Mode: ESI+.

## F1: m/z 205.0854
- main peaks, >20%: 205.085 [C12H13O3+ precursor]
- other peaks, <20%: 177.090 [C11H13O2+], 187.074 [C12H11O2+], 177.053 [C10H9O3+], 159.079 [C11H11O+], 159.116, 145.100, 185.022, 149.132, 202.808
What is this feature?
The ion is C12H13O3+. Confidence 0.96. RT = 0.3 min

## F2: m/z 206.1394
- main peaks, >20%: 206.137 [C9H20NO4+ precursor]
- other peaks, <20%: 174.112 [C8H16NO3+], 132.101 [C6H14NO2+], 174.090, 118.086 [C5H12NO2+], 188.127 [C9H18NO3+], 88.075 [C4H10NO+], 99.043 [C5H7O2+], 112.075 [C6H10NO+], 142.085 [C7H12NO2+]
What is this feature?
The ion is C9H20NO4+. Confidence 1.00. RT = 0.7 min.
Ranked candidates for C9H19NO4 [M+H]+: 0.17 4-(dimethylamino)-2-methoxy-6-methyloxane-3,5-diol, COC1OC(C)C(O)C(N(C)C)C1O | 0.83 not listed

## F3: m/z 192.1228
- main peaks, >20%: 192.123 [C8H18NO4+ precursor], 118.086 [C5H12NO2+], 160.096 [C7H14NO3+]
- other peaks, <20%: 174.112 [C8H16NO3+], 74.060 [C3H8NO+], 98.059 [C5H8NO+], 142.085 [C7H12NO2+], 132.101 [C6H14NO2+], 132.065 [C5H10NO3+], 114.054 [C5H8NO2+]
Annotation?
Ion C8H18NO4+, likely [M+H]+ of C8H17NO4; structure open. Confidence 0.87. RT = 0.9 min

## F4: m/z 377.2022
- main peaks, >20%: 377.204 [C15H29N4O7+ precursor]
- other peaks, <20%: 235.107 [C12H15N2O3+], 194.080 [C10H12NO3+], 212.090 [C10H14NO4+], 346.161 [C14H24N3O7+], 328.149 [C14H22N3O6+], 271.129 [C12H19N2O5+], 359.191 [C15H27N4O6+], 253.117 [C12H17N2O4+], 249.123 [C13H17N2O3+]
Identity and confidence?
Level 4: C15H28N4O7 | [M+H]+. RT = 0.9 min

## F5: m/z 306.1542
- main peaks, >20%: 130.086 [C6H12NO2+], 288.142 [C13H22NO6+], 274.128 [C12H20NO6+]
- other peaks, <20%: 256.116 [C12H18NO5+], 204.121, 242.101 [C11H16NO5+], 260.090, 87.043 [C4H7O2+], 224.090 [C11H14NO4+], 195.064 [C10H11O4+]
What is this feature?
Tentative composition C13H24NO7+. This ion alone may not settle the call. Confidence 0.76. RT = 1.0 min

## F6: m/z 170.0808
- main peaks, >20%: 170.080 [C8H12NO3+ precursor], 128.070 [C6H10NO2+], 146.961, 128.950
- other peaks, <20%: 152.069 [C8H10NO2+], 110.059 [C6H8NO+], 111.043 [C6H7O2+], 138.053, 146.992, 124.075 [C7H10NO+]
Best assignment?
The ion is C8H12NO3+. Confidence 1.00. RT = 1.0 min

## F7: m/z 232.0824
- main peaks, >20%: 126.054 [C6H8NO2+], 84.044 [C4H6NO+]
- other peaks, <20%: 196.059 [C9H10NO4+], 214.107, 140.070 [C7H10NO2+], 154.050 [C7H8NO3+], 155.033, 214.068, 172.060, 190.086
Which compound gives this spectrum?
The ion is C9H14NO6+. Confidence 1.00. RT = 1.5 min

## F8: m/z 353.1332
- main peaks, >20%: 353.134 [C16H21N2O7+ precursor], 335.123 [C16H19N2O6+]
- other peaks, <20%: 307.128 [C15H19N2O5+], 321.107 [C15H17N2O6+], 335.161, 293.112 [C14H17N2O5+], 317.112 [C16H17N2O5+], 292.084, 336.106 [C16H18NO7+], 321.145
What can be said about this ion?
C16H21N2O7+ fits the precursor and fragments; [M+H]+ of C16H20N2O7. Structure not assigned. RT = 2.4 min

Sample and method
Source given for the study: environmental samples
Instrument: Q Exactive
Study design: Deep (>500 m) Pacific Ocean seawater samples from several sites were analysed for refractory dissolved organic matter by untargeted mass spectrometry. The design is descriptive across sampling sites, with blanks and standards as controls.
This injection: material: deep seawater dissolved organic matter; setting: Eastern Tropical North Pacific, deep water (>500 m)
Title: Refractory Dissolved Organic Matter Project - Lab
